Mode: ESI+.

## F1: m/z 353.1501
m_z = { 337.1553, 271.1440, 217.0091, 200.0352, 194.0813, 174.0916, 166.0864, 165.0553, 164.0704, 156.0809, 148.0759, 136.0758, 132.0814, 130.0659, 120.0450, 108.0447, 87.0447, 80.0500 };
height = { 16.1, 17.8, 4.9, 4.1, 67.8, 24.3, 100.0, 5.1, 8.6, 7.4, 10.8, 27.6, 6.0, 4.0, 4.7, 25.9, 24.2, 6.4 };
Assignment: Composition C20H21N2O4+; not identified further. Observed at 590 s.
Assigned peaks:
m/z 271.1440 C16H19N2O2+
m/z 200.0352 C11H6NO3+
m/z 194.0813 C10H12NO3+
m/z 174.0916 C11H12NO+
m/z 166.0864 C9H12NO2+
m/z 165.0553 C9H9O3+
m/z 164.0704 C9H10NO2+
m/z 156.0809 C11H10N+
m/z 148.0759 C9H10NO+
m/z 136.0758 C8H10NO+
m/z 132.0814 C9H10N+
m/z 120.0450 C7H6NO+
m/z 108.0447 C6H6NO+
m/z 87.0447 C4H7O2+
m/z 80.0500 C5H6N+

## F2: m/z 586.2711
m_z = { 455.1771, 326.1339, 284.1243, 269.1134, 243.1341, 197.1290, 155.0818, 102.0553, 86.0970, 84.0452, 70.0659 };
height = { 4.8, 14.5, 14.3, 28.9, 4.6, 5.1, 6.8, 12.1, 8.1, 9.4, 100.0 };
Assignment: Ion C25H40N5O11+, likely [M+H]+ of C25H39N5O11; structure open. Class: Carboxylic acids and derivatives. Observed at 591 s.
Assigned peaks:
m/z 455.1771 C19H27N4O9+
m/z 284.1243 C12H18N3O5+
m/z 269.1134 C12H17N2O5+
m/z 243.1341 C11H19N2O4+
m/z 197.1290 C10H17N2O2+
m/z 155.0818 C7H11N2O2+
m/z 102.0553 C4H8NO2+
m/z 86.0970 C5H12N+
m/z 84.0452 C4H6NO+
m/z 70.0659 C4H8N+

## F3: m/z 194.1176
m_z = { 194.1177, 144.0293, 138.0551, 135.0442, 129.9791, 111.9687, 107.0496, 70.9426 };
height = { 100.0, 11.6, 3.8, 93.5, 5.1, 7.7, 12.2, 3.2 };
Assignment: Composition C11H16NO2+; not identified further. Observed at 592 s.
Assigned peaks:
m/z 194.1177 precursor
m/z 138.0551 C7H8NO2+
m/z 135.0442 C8H7O2+
m/z 107.0496 C7H7O+

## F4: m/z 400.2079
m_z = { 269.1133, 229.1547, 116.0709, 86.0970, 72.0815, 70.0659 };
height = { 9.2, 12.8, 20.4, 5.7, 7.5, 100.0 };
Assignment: Ion C18H30N3O7+, likely [M+H]+ of C18H29N3O7; structure open. Class: Carboxylic acids and derivatives. Observed at 595 s.
Assigned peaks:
m/z 269.1133 C12H17N2O5+
m/z 229.1547 C11H21N2O3+
m/z 116.0709 C5H10NO2+
m/z 86.0970 C5H12N+
m/z 72.0815 C4H10N+
m/z 70.0659 C4H8N+

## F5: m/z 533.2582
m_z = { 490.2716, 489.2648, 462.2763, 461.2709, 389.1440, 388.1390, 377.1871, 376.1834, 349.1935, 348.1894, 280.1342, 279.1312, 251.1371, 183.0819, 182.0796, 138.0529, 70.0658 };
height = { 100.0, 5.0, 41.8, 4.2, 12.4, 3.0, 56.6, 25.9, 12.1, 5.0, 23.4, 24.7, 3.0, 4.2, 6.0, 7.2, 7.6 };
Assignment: Not annotated. Observed at 595 s.

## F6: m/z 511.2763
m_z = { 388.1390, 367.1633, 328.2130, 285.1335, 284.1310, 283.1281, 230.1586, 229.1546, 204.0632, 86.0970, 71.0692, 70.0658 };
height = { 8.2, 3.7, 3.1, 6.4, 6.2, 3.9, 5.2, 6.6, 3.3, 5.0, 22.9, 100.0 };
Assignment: Not annotated. Observed at 596 s.

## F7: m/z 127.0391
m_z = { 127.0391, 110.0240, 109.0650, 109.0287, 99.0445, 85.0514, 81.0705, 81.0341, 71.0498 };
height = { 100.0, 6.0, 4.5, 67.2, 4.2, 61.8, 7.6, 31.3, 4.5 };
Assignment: Composition C6H7O3+; not identified further. Class: Phenols. Observed at 598 s.
Assigned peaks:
m/z 127.0391 precursor
m/z 109.0287 C6H5O2+
m/z 99.0445 C5H7O2+
m/z 81.0341 C5H5O+
m/z 71.0498 C4H7O+

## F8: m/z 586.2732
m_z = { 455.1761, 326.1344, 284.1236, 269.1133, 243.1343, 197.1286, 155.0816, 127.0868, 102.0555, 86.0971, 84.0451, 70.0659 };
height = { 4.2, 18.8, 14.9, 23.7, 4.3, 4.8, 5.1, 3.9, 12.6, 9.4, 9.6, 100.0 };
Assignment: Ion C25H40N5O11+, likely [M+H]+ of C25H39N5O11; structure open. Observed at 605 s.
Assigned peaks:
m/z 326.1344 C14H20N3O6+
m/z 269.1133 C12H17N2O5+
m/z 243.1343 C11H19N2O4+
m/z 197.1286 C10H17N2O2+
m/z 155.0816 C7H11N2O2+
m/z 102.0555 C4H8NO2+
m/z 86.0971 C5H12N+
m/z 84.0451 C4H6NO+
m/z 70.0659 C4H8N+

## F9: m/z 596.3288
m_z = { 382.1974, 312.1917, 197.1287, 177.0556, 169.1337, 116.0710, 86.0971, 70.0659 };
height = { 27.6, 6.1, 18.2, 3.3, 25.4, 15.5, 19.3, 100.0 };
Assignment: Ion C28H46N5O9+, likely [M+H]+ of C28H45N5O9; structure open. Observed at 607 s.
Assigned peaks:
m/z 382.1974 C18H28N3O6+
m/z 312.1917 C15H26N3O4+
m/z 197.1287 C10H17N2O2+
m/z 169.1337 C9H17N2O+
m/z 116.0710 C5H10NO2+
m/z 86.0971 C5H12N+
m/z 70.0659 C4H8N+

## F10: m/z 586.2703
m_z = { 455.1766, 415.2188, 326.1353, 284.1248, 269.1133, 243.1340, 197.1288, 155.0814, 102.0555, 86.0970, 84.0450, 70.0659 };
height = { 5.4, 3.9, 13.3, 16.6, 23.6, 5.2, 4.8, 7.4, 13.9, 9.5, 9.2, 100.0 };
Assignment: Ion C25H40N5O11+, likely [M+H]+ of C25H39N5O11; structure open. Observed at 610 s.
Assigned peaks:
m/z 326.1353 C14H20N3O6+
m/z 284.1248 C12H18N3O5+
m/z 269.1133 C12H17N2O5+
m/z 243.1340 C11H19N2O4+
m/z 197.1288 C10H17N2O2+
m/z 155.0814 C7H11N2O2+
m/z 102.0555 C4H8NO2+
m/z 86.0970 C5H12N+
m/z 84.0450 C4H6NO+
m/z 70.0659 C4H8N+

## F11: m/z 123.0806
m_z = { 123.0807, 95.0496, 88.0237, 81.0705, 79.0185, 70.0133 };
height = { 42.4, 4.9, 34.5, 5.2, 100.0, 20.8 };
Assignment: Ion C8H11O+, likely [M+H]+ of C8H10O; structure open. Observed at 611 s.
Assigned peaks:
m/z 123.0807 precursor
m/z 95.0496 C6H7O+
m/z 81.0705 C6H9+
m/z 79.0185 C5H3O+

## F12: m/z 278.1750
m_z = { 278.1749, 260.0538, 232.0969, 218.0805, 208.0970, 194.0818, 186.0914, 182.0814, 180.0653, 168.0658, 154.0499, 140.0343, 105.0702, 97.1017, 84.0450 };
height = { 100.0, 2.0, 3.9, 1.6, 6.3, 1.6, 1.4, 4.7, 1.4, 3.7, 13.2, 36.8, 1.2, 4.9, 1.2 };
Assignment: Level 3: C16H23NO3 | [M+H]+ | 2-hydroxy-6,6a,8,10-tetramethyl-6,7,8,9,10,10a-hexahydroisochromeno[4,3-c]pyridin-1-one or isomer | CC1CC(C)C2c3c(ccn(O)c3=O)OC(C)C2(C)C1. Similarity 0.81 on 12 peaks. Observed at 612 s.
Assigned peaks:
m/z 278.1749 precursor
m/z 208.0970 C11H14NO3+
m/z 194.0818 C10H12NO3+
m/z 182.0814 C9H12NO3+
m/z 180.0653 C9H10NO3+
m/z 168.0658 C8H10NO3+
m/z 154.0499 C7H8NO3+
m/z 140.0343 C6H6NO3+

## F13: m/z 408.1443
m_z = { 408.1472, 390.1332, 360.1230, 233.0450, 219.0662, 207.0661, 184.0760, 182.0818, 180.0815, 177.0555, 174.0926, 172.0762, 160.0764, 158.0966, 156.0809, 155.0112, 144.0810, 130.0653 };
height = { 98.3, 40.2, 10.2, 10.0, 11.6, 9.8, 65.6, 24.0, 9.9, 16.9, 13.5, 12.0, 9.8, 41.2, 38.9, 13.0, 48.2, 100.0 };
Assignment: Precursor ion composition C23H22NO6+; no structure assigned. Observed at 615 s.
Assigned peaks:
m/z 408.1472 precursor
m/z 360.1230 C22H18NO4+
m/z 233.0450 C12H9O5+
m/z 219.0662 C12H11O4+
m/z 207.0661 C11H11O4+
m/z 184.0760 C12H10NO+
m/z 182.0818 C9H12NO3+
m/z 180.0815 C13H10N+
m/z 177.0555 C10H9O3+
m/z 174.0926 C11H12NO+
m/z 172.0762 C11H10NO+
m/z 160.0764 C10H10NO+
m/z 158.0966 C11H12N+
m/z 156.0809 C11H10N+
m/z 144.0810 C10H10N+
m/z 130.0653 C9H8N+

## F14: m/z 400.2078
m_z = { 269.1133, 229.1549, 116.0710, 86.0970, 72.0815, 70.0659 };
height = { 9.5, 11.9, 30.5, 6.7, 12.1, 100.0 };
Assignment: Ion C18H30N3O7+, likely [M+H]+ of C18H29N3O7; structure open. Observed at 620 s.
Assigned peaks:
m/z 269.1133 C12H17N2O5+
m/z 229.1549 C11H21N2O3+
m/z 116.0710 C5H10NO2+
m/z 86.0970 C5H12N+
m/z 72.0815 C4H10N+
m/z 70.0659 C4H8N+

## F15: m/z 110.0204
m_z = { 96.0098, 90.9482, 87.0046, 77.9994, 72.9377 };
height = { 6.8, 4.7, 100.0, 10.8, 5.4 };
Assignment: Unknown. Observed at 622 s.

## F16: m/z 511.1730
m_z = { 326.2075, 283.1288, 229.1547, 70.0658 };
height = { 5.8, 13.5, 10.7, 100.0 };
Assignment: No annotation. Observed at 622 s.

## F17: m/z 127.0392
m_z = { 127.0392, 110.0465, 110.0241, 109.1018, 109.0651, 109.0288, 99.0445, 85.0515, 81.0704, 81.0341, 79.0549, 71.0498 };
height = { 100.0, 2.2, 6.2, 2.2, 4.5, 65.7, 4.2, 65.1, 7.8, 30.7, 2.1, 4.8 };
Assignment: Composition C6H7O3+; not identified further. Observed at 623 s.
Assigned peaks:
m/z 127.0392 precursor
m/z 109.0288 C6H5O2+
m/z 99.0445 C5H7O2+
m/z 81.0341 C5H5O+
m/z 71.0498 C4H7O+

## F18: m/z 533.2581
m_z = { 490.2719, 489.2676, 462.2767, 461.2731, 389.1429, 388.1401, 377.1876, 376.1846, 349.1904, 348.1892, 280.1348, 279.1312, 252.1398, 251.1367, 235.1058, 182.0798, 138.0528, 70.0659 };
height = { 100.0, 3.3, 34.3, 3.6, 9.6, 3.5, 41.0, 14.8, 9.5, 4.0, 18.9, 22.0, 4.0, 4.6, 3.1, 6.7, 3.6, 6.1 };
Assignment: No annotation. Observed at 623 s.

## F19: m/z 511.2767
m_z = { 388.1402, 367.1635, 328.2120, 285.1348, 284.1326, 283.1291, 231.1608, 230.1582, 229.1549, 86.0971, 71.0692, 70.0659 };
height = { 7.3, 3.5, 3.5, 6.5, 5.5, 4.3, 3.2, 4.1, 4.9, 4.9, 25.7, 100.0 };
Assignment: Unassigned. Observed at 625 s.

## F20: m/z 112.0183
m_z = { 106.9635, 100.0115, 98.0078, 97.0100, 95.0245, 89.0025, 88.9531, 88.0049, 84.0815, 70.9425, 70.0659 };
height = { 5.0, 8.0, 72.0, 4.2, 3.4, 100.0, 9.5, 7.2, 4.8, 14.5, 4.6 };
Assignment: Unknown. Observed at 628 s.

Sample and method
Acquired on: Q Exactive
Study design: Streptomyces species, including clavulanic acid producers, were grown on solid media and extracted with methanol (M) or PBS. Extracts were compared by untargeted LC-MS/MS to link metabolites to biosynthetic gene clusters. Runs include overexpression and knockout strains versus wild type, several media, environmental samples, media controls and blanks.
Run type: blank
Study: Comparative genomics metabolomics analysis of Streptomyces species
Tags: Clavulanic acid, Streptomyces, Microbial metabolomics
